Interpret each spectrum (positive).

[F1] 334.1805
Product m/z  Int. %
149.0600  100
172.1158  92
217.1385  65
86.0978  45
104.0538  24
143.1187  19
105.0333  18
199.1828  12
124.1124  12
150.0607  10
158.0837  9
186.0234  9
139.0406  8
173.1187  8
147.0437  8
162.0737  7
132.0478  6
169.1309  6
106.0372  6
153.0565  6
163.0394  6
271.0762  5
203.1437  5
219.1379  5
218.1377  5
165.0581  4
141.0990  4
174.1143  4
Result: C14H28N3O4S+; most likely C14H27N3O4S as [M+H]+. No structure assigned. Eluted at 1.5 min.
Possible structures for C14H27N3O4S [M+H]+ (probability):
- Met-Leu-Ala, CSCCC(N)C(=O)NC(CC(C)C)C(=O)NC(C)C(=O)O 0.07
- Met-Ile-Ala, CCC(C)C(NC(=O)C(N)CCSC)C(=O)NC(C)C(=O)O 0.05
- not listed 0.88
Peak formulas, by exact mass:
- 104.0538 = C4H10NS+
- 105.0333 = C7H5O+
- 124.1124 = C8H14N+
- 132.0478 = C5H10NOS+
- 143.1187 = C7H15N2O+ loss of C7H13NO3S
- 149.0600 = C9H9O2+ loss of C5H19N3O2S
- 163.0394 = C9H7O3+ loss of C5H21N3OS
- 165.0581 = C6H13O3S+ loss of C8H15N3O
- 172.1158 = C9H18NS+ loss of C5H10N2O4
- 217.1385 = C10H21N2OS+ loss of C4H7NO3

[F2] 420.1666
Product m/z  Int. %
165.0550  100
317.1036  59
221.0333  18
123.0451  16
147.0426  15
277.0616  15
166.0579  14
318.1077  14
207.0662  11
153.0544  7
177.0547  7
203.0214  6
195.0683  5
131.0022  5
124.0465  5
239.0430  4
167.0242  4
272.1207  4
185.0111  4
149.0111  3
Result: Ion formula C21H26NO8+; adduct and structure open. Eluted at 1.8 min.
Peak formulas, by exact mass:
- 123.0451 = C7H7O2+
- 153.0544 = C8H9O3+
- 165.0550 = C9H9O3+
- 177.0547 = C10H9O3+
- 207.0662 = C11H11O4+
- 221.0333 = C10H7NO5+•
- 317.1036 = C17H17O6+ loss of C4H9NO2

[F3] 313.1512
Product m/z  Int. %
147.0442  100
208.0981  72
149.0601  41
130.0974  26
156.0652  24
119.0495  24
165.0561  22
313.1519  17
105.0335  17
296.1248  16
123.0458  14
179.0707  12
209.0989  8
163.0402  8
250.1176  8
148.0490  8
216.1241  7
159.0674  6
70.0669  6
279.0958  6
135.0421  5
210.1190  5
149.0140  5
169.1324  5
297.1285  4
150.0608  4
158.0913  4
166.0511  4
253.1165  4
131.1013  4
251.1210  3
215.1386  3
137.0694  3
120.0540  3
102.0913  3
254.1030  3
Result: Formula C13H20N4O5 ([M+H]+), rings plus double bonds: 6. No structure assigned. Eluted at 1.5 min.
Peak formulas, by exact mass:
- 105.0335 = C7H5O+
- 119.0495 = C8H7O+ loss of C5H14N4O4
- 130.0974 = C5H12N3O+ loss of C8H9NO4
- 147.0442 = C9H7O2+ loss of C4H14N4O3
- 149.0601 = C9H9O2+ loss of C4H12N4O3
- 159.0674 = C8H7N4+ loss of C5H14O5
- 163.0402 = C9H7O3+ loss of C4H14N4O2
- 165.0561 = C9H9O3+ loss of C4H12N4O2
- 166.0511 = C8H8NO3+ loss of C5H13N3O2
- 179.0707 = C10H11O3+ loss of C3H10N4O2
- 208.0981 = C11H14NO3+ loss of C2H7N3O2
- 216.1241 = C10H18NO4+ loss of C3H3N3O
- 296.1248 = C13H18N3O5+ loss of NH3
- 313.1519 = C13H21N4O5+ (precursor)

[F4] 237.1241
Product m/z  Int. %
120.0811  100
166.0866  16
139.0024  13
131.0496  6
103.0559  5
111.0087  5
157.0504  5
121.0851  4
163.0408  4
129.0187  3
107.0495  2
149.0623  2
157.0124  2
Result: C12H17N2O3+; most likely C12H16N2O3 as [M+H]+. No structure assigned. Eluted at 1.0 min.
Possible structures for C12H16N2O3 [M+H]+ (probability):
- 2-(ethylcarbamoylamino)-3-phenylpropanoic acid, CCNC(=O)NC(Cc1ccccc1)C(=O)O 0.14
- Ala-phe, CC(N)C(=O)NC(Cc1ccccc1)C(=O)O 0.11
- beta-Ala-Phe, NCCC(=O)NC(Cc1ccccc1)C(=O)O 0.05
- not listed 0.70
Peak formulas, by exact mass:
- 111.0087 = C5H3O3+ loss of C7H14N2
- 120.0811 = C8H10N+ loss of C4H7NO3
- 131.0496 = C9H7O+ loss of C3H10N2O2
- 166.0866 = C9H12NO2+ loss of C3H5NO

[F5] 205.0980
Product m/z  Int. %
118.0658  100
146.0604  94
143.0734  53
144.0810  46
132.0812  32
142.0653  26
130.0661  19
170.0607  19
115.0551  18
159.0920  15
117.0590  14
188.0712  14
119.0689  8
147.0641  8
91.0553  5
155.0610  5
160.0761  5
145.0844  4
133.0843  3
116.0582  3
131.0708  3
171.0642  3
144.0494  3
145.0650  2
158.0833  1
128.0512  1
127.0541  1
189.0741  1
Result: C11H12N2O2, seen as [M+H]+. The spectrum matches Tryptophan, NC(Cc1c[nH]c2ccccc12)C(=O)O (MSI level 2). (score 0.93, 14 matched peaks). Eluted at 1.0 min.
Peak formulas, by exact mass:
- 91.0553 = C7H7+ loss of C4H6N2O2
- 115.0551 = C9H7+ loss of C2H6N2O2
- 118.0658 = C8H8N+ loss of C3H5NO2
- 127.0541 = C10H7+ loss of CH6N2O2
- 130.0661 = C9H8N+ indolylmethyl (quinolinium)
- 132.0812 = C9H10N+ loss of C2H3NO2
- 142.0653 = C10H8N+ loss of CH5NO2
- 143.0734 = C10H9N+•
- 144.0810 = C10H10N+ loss of CH3NO2
- 146.0604 = C9H8NO+ loss of C2H5NO
- 159.0920 = C10H11N2+ tryptophan immonium
- 170.0607 = C11H8NO+ loss of H2O + NH3
- 188.0712 = C11H10NO2+ loss of NH3

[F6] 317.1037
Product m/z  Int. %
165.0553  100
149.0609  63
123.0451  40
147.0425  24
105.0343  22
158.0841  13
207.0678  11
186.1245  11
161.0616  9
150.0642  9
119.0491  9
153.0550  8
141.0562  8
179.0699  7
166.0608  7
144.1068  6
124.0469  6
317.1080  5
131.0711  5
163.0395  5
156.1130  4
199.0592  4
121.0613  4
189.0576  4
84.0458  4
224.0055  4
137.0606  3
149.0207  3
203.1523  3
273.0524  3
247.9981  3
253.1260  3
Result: Ion formula C17H17O6+; adduct and structure open. Eluted at 1.3 min.
Peak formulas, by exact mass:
- 105.0343 = C7H5O+
- 119.0491 = C8H7O+ loss of C9H10O5
- 123.0451 = C7H7O2+ loss of C10H10O4
- 131.0711 = C6H11O3+ loss of C11H6O3
- 141.0562 = C7H9O3+ loss of C10H8O3
- 149.0609 = C9H9O2+ loss of C8H8O4
- 153.0550 = C8H9O3+ loss of C9H8O3
- 163.0395 = C9H7O3+ loss of C8H10O3
- 165.0553 = C9H9O3+ loss of C8H8O3

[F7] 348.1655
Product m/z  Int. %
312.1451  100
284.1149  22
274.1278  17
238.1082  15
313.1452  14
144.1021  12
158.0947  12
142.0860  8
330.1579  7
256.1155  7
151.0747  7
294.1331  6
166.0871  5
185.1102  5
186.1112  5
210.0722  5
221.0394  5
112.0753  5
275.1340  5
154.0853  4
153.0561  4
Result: C15H26NO8+; most likely C15H25NO8 as [M+H]+. No structure assigned. Eluted at 1.8 min.
Peak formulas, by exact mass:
- 112.0753 = C6H10NO+
- 142.0860 = C7H12NO2+
- 144.1021 = C7H14NO2+
- 153.0561 = C8H9O3+ loss of C7H17NO5
- 166.0871 = C9H12NO2+ loss of C6H14O6
- 238.1082 = C12H16NO4+ loss of C3H10O4
- 284.1149 = C13H18NO6+ loss of C2H8O2
- 312.1451 = C15H22NO6+ loss of 2 H2O

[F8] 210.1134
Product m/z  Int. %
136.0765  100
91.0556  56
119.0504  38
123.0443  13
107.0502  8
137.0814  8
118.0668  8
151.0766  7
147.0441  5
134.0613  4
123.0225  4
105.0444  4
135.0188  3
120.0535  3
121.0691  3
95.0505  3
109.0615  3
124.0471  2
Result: Best structure, with high confidence: Tyrosine ethyl ester, CCOC(=O)C(N)Cc1ccc(O)cc1 (C11H15NO3, [M+H]+). Eluted at 1.5 min.
Possible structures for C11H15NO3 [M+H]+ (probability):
- Tyrosine ethyl ester, CCOC(=O)C(N)Cc1ccc(O)cc1 0.93
- not listed 0.07
Peak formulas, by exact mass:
- 107.0502 = C7H7O+ hydroxybenzyl
- 119.0504 = C8H7O+ loss of C3H9NO2
- 123.0443 = C7H7O2+ loss of C4H9NO
- 134.0613 = C8H8NO+ loss of C3H8O2
- 136.0765 = C8H10NO+ tyrosine immonium
- 147.0441 = C9H7O2+ loss of C2H9NO
- 151.0766 = C9H11O2+ loss of C2H5NO

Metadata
Source given for the study: food metagenome
Mass spectrometer: maXis
Preparation in this study: Standard global foodomics ethanol extraction; C18 reversed-phase UHPLC; Bruker maXis Impact QTOF, positive polarity LC-MS/MS.
Sample metadata: material: Lorimar 2015 Vineyard Blend (42% Grenache Blanc, 33% Viognier,25% Roussanne)-13.7% ABV; beverage category: white wine; extract: ethanol extraction; method: C18 RP-UHPLC, positive mode, Bruker maXis Impact
Dataset: GFOP beverage
